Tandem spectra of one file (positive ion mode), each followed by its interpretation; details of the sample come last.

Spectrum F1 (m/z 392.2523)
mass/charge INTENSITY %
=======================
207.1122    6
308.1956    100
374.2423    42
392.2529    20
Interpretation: The ion is C21H34N3O4+. Class: Benzene and substituted derivatives. (p = 1.00). Retention time: 623 s.
Assigned peaks: 207.1122: C11H15N2O2+; 308.1956: C16H26N3O3+ loss of C5H8O; 374.2423: C21H32N3O3+ loss of H2O; 392.2529: C21H34N3O4+ (precursor)

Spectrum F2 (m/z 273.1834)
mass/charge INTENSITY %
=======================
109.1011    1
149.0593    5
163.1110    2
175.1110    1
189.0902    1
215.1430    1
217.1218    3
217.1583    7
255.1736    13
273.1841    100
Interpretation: The ion is C18H25O2+. (p = 0.99). Retention time: 616 s.
Assigned peaks: 109.1011: C8H13+; 149.0593: C9H9O2+; 163.1110: C11H15O+; 175.1110: C12H15O+ loss of C6H10O; 189.0902: C12H13O2+ loss of C6H12; 215.1430: C15H19O+ loss of C3H6O; 217.1218: C14H17O2+ loss of C4H8; 217.1583: C15H21O+ loss of C3H4O; 255.1736: C18H23O+ loss of H2O; 273.1841: C18H25O2+ (precursor)

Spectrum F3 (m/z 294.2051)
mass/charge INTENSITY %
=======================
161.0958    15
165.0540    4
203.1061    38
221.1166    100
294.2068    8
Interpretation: The ion is C17H28NO3+. Class: Benzene and substituted derivatives. (p = 1.00). Retention time: 583 s.
Assigned peaks: 161.0958: C11H13O+; 165.0540: C9H9O3+; 221.1166: C13H17O3+ loss of C4H11N; 294.2068: C17H28NO3+ (precursor)

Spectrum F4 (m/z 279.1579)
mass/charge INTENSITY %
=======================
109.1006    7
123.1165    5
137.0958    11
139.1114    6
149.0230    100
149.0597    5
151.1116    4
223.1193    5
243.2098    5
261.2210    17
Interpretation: Ion C16H23O4+, likely [M+H]+ of C16H22O4; structure open. Class: Benzene and substituted derivatives. (p = 0.90). Retention time: 595 s.
Assigned peaks: 109.1006: C8H13+; 123.1165: C9H15+; 137.0958: C9H13O+; 139.1114: C9H15O+; 149.0230: C8H5O3+; 149.0597: C9H9O2+; 151.1116: C10H15O+
Candidates for C16H22O4 [M+H]+, with the chance of each: Dibutyl phthalate, CCCCOC(=O)c1ccccc1C(=O)OCCCC 10%; Diisobutyl phthalate, CC(C)COC(=O)c1ccccc1C(=O)OCC(C)C 4%; Octyl hydrogen phthalate, CCCCCCCCOC(=O)c1ccccc1C(=O)O 3%; something else 83%

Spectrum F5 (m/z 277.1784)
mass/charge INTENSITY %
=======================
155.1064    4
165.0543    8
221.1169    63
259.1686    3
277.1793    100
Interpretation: The ion is C17H25O3+. (p = 1.00). Retention time: 587 s.
Assigned peaks: 155.1064: C9H15O2+; 165.0543: C9H9O3+; 221.1169: C13H17O3+ loss of C4H8; 259.1686: C17H23O2+ loss of H2O; 277.1793: C17H25O3+ (precursor)

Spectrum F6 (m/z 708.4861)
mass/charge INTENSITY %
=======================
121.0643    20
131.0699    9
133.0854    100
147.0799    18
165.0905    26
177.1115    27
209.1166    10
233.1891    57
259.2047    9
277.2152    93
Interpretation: Ion C36H70NO12+, likely [M+NH4]+ of C36H66O12; structure open. (p = 0.90). Retention time: 625 s.
Assigned peaks: 121.0643: C8H9O+; 131.0699: C6H11O3+; 133.0854: C6H13O3+; 147.0799: C10H11O+; 165.0905: C10H13O2+; 177.1115: C8H17O4+; 209.1166: C12H17O3+; 233.1891: C16H25O+; 259.2047: C18H27O+; 277.2152: C18H29O2+
Candidates for C36H66O12 [M+NH4]+, with the chance of each: Octoxynol-11, CC(C)(C)CC(C)(C)c1ccc(OCCOCCOCCOCCOCCOCCOCCOCCOCCOCCOCCO)cc1 44%; CCCCCCCCc1ccc(OCCOCCOCCOCCOCCOCCOCCOCCOCCOCCOCCO)cc1 20%; something else 36%

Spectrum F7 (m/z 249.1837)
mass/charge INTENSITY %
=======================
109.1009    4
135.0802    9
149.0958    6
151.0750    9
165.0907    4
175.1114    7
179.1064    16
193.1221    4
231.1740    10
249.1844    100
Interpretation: The ion is C16H25O2+. (p = 1.00). Retention time: 581 s.
Assigned peaks: 109.1009: C8H13+; 135.0802: C9H11O+; 149.0958: C10H13O+; 151.0750: C9H11O2+ loss of C7H14; 165.0907: C10H13O2+ loss of C6H12; 175.1114: C12H15O+ loss of C4H10O; 179.1064: C11H15O2+ loss of C5H10; 193.1221: C12H17O2+ loss of C4H8; 231.1740: C16H23O+ loss of H2O; 249.1844: C16H25O2+ (precursor)

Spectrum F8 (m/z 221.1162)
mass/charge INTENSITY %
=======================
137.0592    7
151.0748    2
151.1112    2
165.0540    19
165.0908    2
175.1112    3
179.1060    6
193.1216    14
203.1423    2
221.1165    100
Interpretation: The ion is C13H17O3+. (p = 1.00). Retention time: 624 s.
Assigned peaks: 137.0592: C8H9O2+ loss of C5H8O; 151.0748: C9H11O2+ loss of C4H6O; 151.1112: C10H15O+ loss of C3H2O2; 165.0540: C9H9O3+ loss of C4H8; 165.0908: C10H13O2+ loss of C3H4O; 175.1112: C12H15O+ loss of CH2O2; 179.1060: C11H15O2+ loss of C2H2O; 193.1216: C12H17O2+ loss of CO; 221.1165: C13H17O3+ (precursor)

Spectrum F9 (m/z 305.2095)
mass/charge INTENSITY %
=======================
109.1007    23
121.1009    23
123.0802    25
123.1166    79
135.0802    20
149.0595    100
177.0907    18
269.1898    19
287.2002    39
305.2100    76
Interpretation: The ion is C19H29O3+. (p = 0.99). Retention time: 570 s.
Assigned peaks: 109.1007: C8H13+; 121.1009: C9H13+; 123.0802: C8H11O+; 123.1166: C9H15+; 135.0802: C9H11O+; 149.0595: C9H9O2+; 177.0907: C11H13O2+; 269.1898: C19H25O+ loss of 2 H2O; 287.2002: C19H27O2+ loss of H2O; 305.2100: C19H29O3+ (precursor)

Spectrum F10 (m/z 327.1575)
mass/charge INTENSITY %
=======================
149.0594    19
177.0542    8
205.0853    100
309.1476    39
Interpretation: Ion C20H23O4+, likely [M+H]+ of C20H22O4; structure open. Class: Organooxygen compounds. (p = 1.00). Retention time: 567 s.
Assigned peaks: 149.0594: C9H9O2+; 177.0542: C10H9O3+; 205.0853: C12H13O3+; 309.1476: C20H21O3+ loss of H2O
Candidates for C20H22O4 [M+H]+, with the chance of each: CCOc1ccc(C(=O)CCC(=O)c2ccc(OCC)cc2)cc1 (in silico) 21%; something else 79%

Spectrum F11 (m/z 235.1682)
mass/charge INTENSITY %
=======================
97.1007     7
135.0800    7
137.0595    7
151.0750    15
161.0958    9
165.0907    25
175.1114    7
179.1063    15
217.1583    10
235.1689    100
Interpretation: Ion C15H23O2+, likely [M+H]+ of C15H22O2; structure open. (p = 0.93). Retention time: 575 s.
Assigned peaks: 97.1007: C7H13+; 135.0800: C9H11O+; 137.0595: C8H9O2+ loss of C7H14; 151.0750: C9H11O2+ loss of C6H12; 161.0958: C11H13O+ loss of C4H10O; 165.0907: C10H13O2+ loss of C5H10; 175.1114: C12H15O+ loss of C3H8O; 179.1063: C11H15O2+ loss of C4H8; 217.1583: C15H21O+ loss of H2O; 235.1689: C15H23O2+ (precursor)

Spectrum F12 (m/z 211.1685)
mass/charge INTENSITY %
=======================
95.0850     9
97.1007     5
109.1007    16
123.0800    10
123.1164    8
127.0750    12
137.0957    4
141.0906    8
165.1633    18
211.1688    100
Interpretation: Ion C13H23O2+, likely [M+H]+ of C13H22O2; structure open. (p = 0.99). Retention time: 584 s.
Assigned peaks: 95.0850: C7H11+; 97.1007: C7H13+; 109.1007: C8H13+; 123.0800: C8H11O+ loss of C5H12O; 123.1164: C9H15+ loss of C4H8O2; 127.0750: C7H11O2+ loss of C6H12; 137.0957: C9H13O+ loss of C4H10O; 141.0906: C8H13O2+ loss of C5H10; 165.1633: C12H21+ loss of CH2O2; 211.1688: C13H23O2+ (precursor)
Candidates for C13H22O2 [M+H]+, with the chance of each: 2-heptyl-3,4-dimethyl-2H-furan-5-one, CCCCCCCC1OC(=O)C(C)=C1C 17%; 5-methyl-3-(5-methylheptyl)furan-2(5H)-one, CCC(C)CCCCC1=CC(C)OC1=O 4%; 3-nonylideneoxolan-2-one, CCCCCCCCC=C1CCOC1=O 3%; something else 76%

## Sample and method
Organism: Homo sapiens
Instrument: LTQ Orbitrap Velos
Preparation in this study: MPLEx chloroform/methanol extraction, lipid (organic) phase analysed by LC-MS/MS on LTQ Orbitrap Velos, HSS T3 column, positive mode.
Run details: time: 24 h; extract: MPLEx chloroform phase (lipids); treatment: icMERS-CoV infection; material: primary human microvascular endothelial cells; method: lipidomics, positive mode, HSS T3 column, LTQ Orbitrap Velos
Title: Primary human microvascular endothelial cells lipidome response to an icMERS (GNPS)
Keywords: omics, lipidomics, MERS-CoV
Repository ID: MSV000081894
